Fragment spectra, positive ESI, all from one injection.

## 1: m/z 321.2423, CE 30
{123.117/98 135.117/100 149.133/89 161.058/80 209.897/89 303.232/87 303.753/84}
The ion is C20H33O3+. Likely class: Prenol lipids. Confidence 1.00. Eluted at 1.4 min.
Annotated peaks: 123.117 = C9H15+ | 135.117 = C10H15+ | 149.133 = C11H17+ | 303.232 = C20H31O2+

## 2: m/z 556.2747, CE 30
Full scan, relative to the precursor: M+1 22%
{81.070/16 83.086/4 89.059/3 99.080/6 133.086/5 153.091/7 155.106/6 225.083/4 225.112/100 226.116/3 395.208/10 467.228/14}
Tentative composition C27H42NO11+. Likely class: Carboxylic acids and derivatives. Confidence 0.86. Eluted at 1.3 min.
Annotated peaks: 81.070 = C6H9+ | 99.080 = C6H11O+ | 133.086 = C6H13O3+ | 153.091 = C9H13O2+ | 155.106 = C9H15O2+ | 225.112 = C12H17O4+ | 467.228 = C24H35O9+

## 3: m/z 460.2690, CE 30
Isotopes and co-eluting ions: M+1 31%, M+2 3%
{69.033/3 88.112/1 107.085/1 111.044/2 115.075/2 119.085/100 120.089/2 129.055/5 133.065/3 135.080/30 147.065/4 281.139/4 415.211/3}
Precursor ion composition C26H38NO6+; no structure assigned. Eluted at 1.4 min.
Annotated peaks: 119.085 = C9H11+ | 129.055 = C6H9O3+ | 135.080 = C9H11O+ | 281.139 = C15H21O5+

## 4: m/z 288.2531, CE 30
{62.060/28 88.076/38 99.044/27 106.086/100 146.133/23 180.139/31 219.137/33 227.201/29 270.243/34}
[M+H]+ of C16H33NO3: Lauryl diethanolamide, CCCCCCCCCCCC(=O)N(CCO)CCO, or an isomer much like it. Confidence 0.91. Eluted at 1.4 min.
Annotated peaks: 62.060 = C2H8NO+ | 88.076 = C4H10NO+ | 99.044 = C5H7O2+ | 106.086 = C4H12NO2+ | 227.201 = C14H27O2+ | 270.243 = C16H32NO2+
Chance of each structure for C16H33NO3 [M+H]+: Lauryl diethanolamide, CCCCCCCCCCCC(=O)N(CCO)CCO 0.15 | none of these 0.85

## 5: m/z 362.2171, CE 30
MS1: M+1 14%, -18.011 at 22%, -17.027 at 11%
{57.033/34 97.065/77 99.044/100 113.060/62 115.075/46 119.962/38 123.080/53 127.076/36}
The ion is C17H32NO7+. Confidence 0.97. Eluted at 1.4 min.
Annotated peaks: 57.033 = C3H5O+ | 97.065 = C6H9O+ | 99.044 = C5H7O2+ | 113.060 = C6H9O2+ | 115.075 = C6H11O2+ | 123.080 = C8H11O+
Chance of each structure for C17H28O7 [M+NH4]+: [6-oxo-6-(2-prop-2-enoyloxyethoxy)hexyl] 6-hydroxyhexanoate, C=CC(=O)OCCOC(=O)CCCCCOC(=O)CCCCCO 0.11 | C=CC(=O)OCCCOC(C1COC(C)(C)O1)C1COC(C)(C)O1 0.04 | none of these 0.85

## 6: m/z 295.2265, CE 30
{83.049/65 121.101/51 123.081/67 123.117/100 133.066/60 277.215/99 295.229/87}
The ion is C18H31O3+. Confidence 0.92. Eluted at 1.4 min.
Annotated peaks: 83.049 = C5H7O+ | 121.101 = C9H13+ | 123.081 = C8H11O+ | 123.117 = C9H15+ | 277.215 = C18H29O2+ | 295.229 = C18H31O3+ precursor

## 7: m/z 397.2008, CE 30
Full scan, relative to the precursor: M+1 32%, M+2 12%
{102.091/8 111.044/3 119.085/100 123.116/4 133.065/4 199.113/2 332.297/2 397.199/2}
The ion is C24H29O5+. Confidence 0.96. Eluted at 1.3 min.
Annotated peaks: 119.085 = C9H11+ | 123.116 = C9H15+ | 397.199 = C24H29O5+ precursor
Chance of each structure for C24H30O6 [M+H-H2O]+: Dimethyldibenzylidene sorbitol, Cc1ccc(C2OC3COC(c4ccc(C)c(C)c4)OC3C(C(O)CO)O2)cc1C 0.21 | Cc1ccc(C)c(C2OC3COC(c4cc(C)ccc4C)OC3C(C(O)CO)O2)c1 0.07 | none of these 0.72

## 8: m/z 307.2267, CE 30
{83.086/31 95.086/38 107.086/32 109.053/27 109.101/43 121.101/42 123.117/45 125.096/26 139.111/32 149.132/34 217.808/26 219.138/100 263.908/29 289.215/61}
The ion is C19H31O3+. Confidence 0.96. Eluted at 1.4 min.
Annotated peaks: 83.086 = C6H11+ | 95.086 = C7H11+ | 107.086 = C8H11+ | 109.101 = C8H13+ | 121.101 = C9H13+ | 123.117 = C9H15+ | 125.096 = C8H13O+ | 139.111 = C9H15O+ | 149.132 = C11H17+ | 219.138 = C14H19O2+
Chance of each structure for C19H30O3 [M+H]+: 13-(4-hydroxyphenyl)tridecanoic acid, O=C(O)CCCCCCCCCCCCc1ccc(O)cc1 0.13 | 3beta-Hydroxy-homo-17a-oxa-5alpha-androstan-17-one, CC12CCC3C(CCC4CC(O)CCC43C)C1CCC(=O)O2 0.04 | none of these 0.83

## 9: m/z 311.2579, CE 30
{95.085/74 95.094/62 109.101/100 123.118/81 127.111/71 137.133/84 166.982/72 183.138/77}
The ion is C19H35O3+. Confidence 0.91. Eluted at 1.4 min.
Annotated peaks: 95.085 = C7H11+ | 109.101 = C8H13+ | 127.111 = C8H15O+ | 137.133 = C10H17+ | 183.138 = C11H19O2+

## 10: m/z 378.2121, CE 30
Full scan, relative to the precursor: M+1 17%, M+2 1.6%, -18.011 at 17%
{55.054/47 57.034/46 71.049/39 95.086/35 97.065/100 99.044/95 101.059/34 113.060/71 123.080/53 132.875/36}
C17H32NO8+; most likely C17H28O8 as [M+NH4]+. No structure assigned. Confidence 0.90. Eluted at 1.5 min.
Annotated peaks: 55.054 = C4H7+ | 57.034 = C3H5O+ | 71.049 = C4H7O+ | 95.086 = C7H11+ | 97.065 = C6H9O+ | 99.044 = C5H7O2+ | 101.059 = C5H9O2+ | 113.060 = C6H9O2+ | 123.080 = C8H11O+
Chance of each structure for C17H28O8 [M+NH4]+: C(OCC(COCC1CO1)(COCC1CO1)COCC1CO1)C1CO1 0.29 | CCC(=O)OCC(COC(=O)CC)(COC(=O)CC)COC(=O)CC 0.05 | none of these 0.66

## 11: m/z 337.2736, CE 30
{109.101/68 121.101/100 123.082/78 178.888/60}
The ion is C21H37O3+. Confidence 0.94. Eluted at 1.5 min.
Annotated peaks: 109.101 = C8H13+ | 121.101 = C9H13+
Chance of each structure for C21H36O3 [M+H]+: Plakortone C, CCC=CC(CC)CC(C)CC1(CC)CC2(CC)OC(=O)CC2O1 0.18 | 5-[(E)-hexadec-14-enyl]-5-methoxyfuran-2-one, CC=CCCCCCCCCCCCCCC1(OC)C=CC(=O)O1 0.04 | none of these 0.78

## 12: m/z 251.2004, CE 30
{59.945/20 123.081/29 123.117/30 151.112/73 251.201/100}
The ion is C16H27O2+. Confidence 0.95. Eluted at 1.4 min.
Annotated peaks: 123.081 = C8H11O+ | 123.117 = C9H15+ | 151.112 = C10H15O+ | 251.201 = C16H27O2+ precursor
Chance of each structure for C16H26O2 [M+H]+: CCCC(C)C1=C(C(C)C)C(=O)CC1(C)C(C)=O 0.13 | (4,4,8-trimethyl-2-tricyclo[6.3.1.01,5]dodecanyl) formate, CC12CCCC3(C1)C(OC=O)CC(C)(C)C3CC2 0.09 | C=C(C)C(O)CCCC1(C)C2(O)CC3C(C2)C31C (in silico) 0.05 | none of these 0.73

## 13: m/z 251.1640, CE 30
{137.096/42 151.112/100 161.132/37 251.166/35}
The ion is C15H23O3+. Confidence 0.99. Eluted at 1.4 min.
Annotated peaks: 137.096 = C9H13O+ | 151.112 = C10H15O+ | 161.132 = C12H17+ | 251.166 = C15H23O3+ precursor

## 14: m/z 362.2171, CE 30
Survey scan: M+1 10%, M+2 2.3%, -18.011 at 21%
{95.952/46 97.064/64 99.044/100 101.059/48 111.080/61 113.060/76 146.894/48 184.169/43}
The ion is C17H32NO7+. Confidence 0.97. Eluted at 1.3 min.
Annotated peaks: 97.064 = C6H9O+ | 99.044 = C5H7O2+ | 101.059 = C5H9O2+ | 111.080 = C7H11O+ | 113.060 = C6H9O2+ | 184.169 = C11H22NO+

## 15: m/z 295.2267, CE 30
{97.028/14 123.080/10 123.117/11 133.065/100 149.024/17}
The ion is C18H31O3+. Confidence 0.91. Eluted at 1.3 min.
Annotated peaks: 97.028 = C5H5O2+ | 123.080 = C8H11O+ | 123.117 = C9H15+ | 133.065 = C9H9O+

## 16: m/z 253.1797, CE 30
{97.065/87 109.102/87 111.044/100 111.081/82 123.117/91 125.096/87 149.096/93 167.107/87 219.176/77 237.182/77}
The ion is C15H25O3+. Confidence 0.98. Eluted at 1.3 min.
Annotated peaks: 97.065 = C6H9O+ | 109.102 = C8H13+ | 111.044 = C6H7O2+ | 123.117 = C9H15+ | 125.096 = C8H13O+ | 149.096 = C10H13O+ | 167.107 = C10H15O2+
Chance of each structure for C15H24O3 [M+H]+: Uvidin A, CC1(C)CCCC2(C)C1C(=O)C1OC1(C)C2CO 0.29 | none of these 0.71

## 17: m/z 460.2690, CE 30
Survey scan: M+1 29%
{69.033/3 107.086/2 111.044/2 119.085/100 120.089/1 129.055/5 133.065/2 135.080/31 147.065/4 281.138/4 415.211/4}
The ion is best explained as C26H38NO6+. Eluted at 1.3 min.
Annotated peaks: 119.085 = C9H11+ | 129.055 = C6H9O3+ | 135.080 = C9H11O+ | 147.065 = C6H11O4+

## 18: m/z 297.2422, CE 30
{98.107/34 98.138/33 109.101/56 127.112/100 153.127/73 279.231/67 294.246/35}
The ion is C18H33O3+. Confidence 0.99. Eluted at 1.4 min.
Annotated peaks: 109.101 = C8H13+ | 127.112 = C8H15O+ | 153.127 = C10H17O+ | 279.231 = C18H31O2+
Chance of each structure for C18H32O3 [M+H]+: CCCCCCCC(=O)OC1CC2CCC1(C)OC2(C)C 0.15 | none of these 0.85

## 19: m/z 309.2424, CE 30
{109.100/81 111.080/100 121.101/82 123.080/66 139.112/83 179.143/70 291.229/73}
The ion is C19H33O3+. Confidence 0.99. Eluted at 1.3 min.
Annotated peaks: 109.100 = C8H13+ | 111.080 = C7H11O+ | 121.101 = C9H13+ | 123.080 = C8H11O+ | 139.112 = C9H15O+ | 179.143 = C12H19O+
Chance of each structure for C19H32O3 [M+H]+: 10-(3,4-dimethyl-5-propylfuran-2-yl)decanoic acid, CCCc1oc(CCCCCCCCCC(=O)O)c(C)c1C 0.11 | 11-(5-ethyl-3,4-dimethylfuran-2-yl)undecanoic acid, CCc1oc(CCCCCCCCCCC(=O)O)c(C)c1C 0.04 | 3-Methyl-5-propyl-2-furanundecanoic acid, CCCc1cc(C)c(CCCCCCCCCCC(=O)O)o1 0.03 | none of these 0.82

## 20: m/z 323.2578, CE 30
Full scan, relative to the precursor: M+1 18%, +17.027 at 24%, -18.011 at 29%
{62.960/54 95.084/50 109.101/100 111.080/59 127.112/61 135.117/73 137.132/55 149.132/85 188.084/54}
The ion is C20H35O3+. Confidence 1.00. Eluted at 1.3 min.
Annotated peaks: 95.084 = C7H11+ | 109.101 = C8H13+ | 111.080 = C7H11O+ | 127.112 = C8H15O+ | 135.117 = C10H15+ | 137.132 = C10H17+ | 149.132 = C11H17+

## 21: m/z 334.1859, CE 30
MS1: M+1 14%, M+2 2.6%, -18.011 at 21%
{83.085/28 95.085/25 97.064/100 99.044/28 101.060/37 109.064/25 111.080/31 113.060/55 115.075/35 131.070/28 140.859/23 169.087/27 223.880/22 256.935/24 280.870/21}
The ion is C15H28NO7+. Confidence 0.97. Eluted at 1.5 min.
Annotated peaks: 83.085 = C6H11+ | 95.085 = C7H11+ | 97.064 = C6H9O+ | 99.044 = C5H7O2+ | 101.060 = C5H9O2+ | 109.064 = C7H9O+ | 111.080 = C7H11O+ | 113.060 = C6H9O2+ | 115.075 = C6H11O2+ | 131.070 = C6H11O3+

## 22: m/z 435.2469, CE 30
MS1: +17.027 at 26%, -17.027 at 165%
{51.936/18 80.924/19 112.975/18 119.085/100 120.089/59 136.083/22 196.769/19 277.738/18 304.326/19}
No annotation. Eluted at 1.3 min.

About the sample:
MS platform: Thermo Orbitrap ID-X Tribrid
Study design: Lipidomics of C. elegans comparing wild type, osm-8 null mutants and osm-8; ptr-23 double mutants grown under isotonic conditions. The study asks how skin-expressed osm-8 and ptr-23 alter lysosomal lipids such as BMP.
Method: positive mode lipidomics, C18
Run type: pooled QC
Run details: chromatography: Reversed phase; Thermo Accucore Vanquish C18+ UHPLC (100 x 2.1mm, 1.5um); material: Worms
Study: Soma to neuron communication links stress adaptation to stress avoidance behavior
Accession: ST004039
